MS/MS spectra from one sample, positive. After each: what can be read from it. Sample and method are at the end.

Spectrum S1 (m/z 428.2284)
Dominant, >33%: m/z 283.134 [C18H19O3+] 287.166 [C18H23O3+] 301.145 315.160 [C19H23O4+] 333.171 [C19H25O5+ (loss of C2H9NO3)] 343.155 [C20H23O5+ (loss of CH11NO3)] 361.166 [C20H25O6+ (loss of CH9NO2)] 375.182 [C21H27O6+ (loss of 2 H2O + NH3)] 379.177 [C20H27O7+ (loss of CH7NO)] 393.193 [C21H29O7+ (loss of H2O + NH3)]
Assignment: Ion C21H34NO8+, likely [M+NH4]+ of C21H30O8; structure open. (p = 0.97). RT 7.8 min.

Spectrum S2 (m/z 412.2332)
Dominant, >33%: m/z 145.086 [C7H13O3+] 299.201 [C20H27O2+] 317.139 [C18H21O5+ (loss of C3H13NO2)] 317.212 [C20H29O3+ (loss of CH5NO4)] 345.171 [C20H25O5+ (loss of CH9NO2)] 359.186 [C21H27O5+ (loss of 2 H2O + NH3)] 363.143 377.159 377.196 [C21H29O6+ (loss of H2O + NH3)] 395.169
Assignment: Ion C21H34NO7+, likely [M+NH4]+ of C21H30O7; structure open. (p = 0.94). RT 7.8 min.

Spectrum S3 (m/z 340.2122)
Dominant, >33%: m/z 185.133 [C14H17+] 199.148 [C15H19+] 227.143 [C16H19O+] 245.154 [C16H21O2+ (loss of C2H9NO3)] 255.138 [C17H19O2+ (loss of CH11NO3)] 259.170 [C17H23O2+ (loss of CH7NO3)] 273.149 [C17H21O3+ (loss of CH9NO2)] 287.164 [C18H23O3+ (loss of 2 H2O + NH3)] 305.174 [C18H25O4+ (loss of H2O + NH3)] 323.185 [C18H27O5+ (loss of NH3)]
Assignment: Ion C18H30NO5+, likely [M+NH4]+ of C18H26O5; structure open. (p = 0.99). RT 7.9 min.

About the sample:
Source given for the study: environmental samples
Mass spectrometer: Q Exactive
Study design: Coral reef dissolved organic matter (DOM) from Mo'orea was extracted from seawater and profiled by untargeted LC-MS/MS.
Method: Q Exactive LC-MS/MS, PPL extract
Material: seawater DOM (PPL extract)
Setting: coral reef, Mo'orea
Data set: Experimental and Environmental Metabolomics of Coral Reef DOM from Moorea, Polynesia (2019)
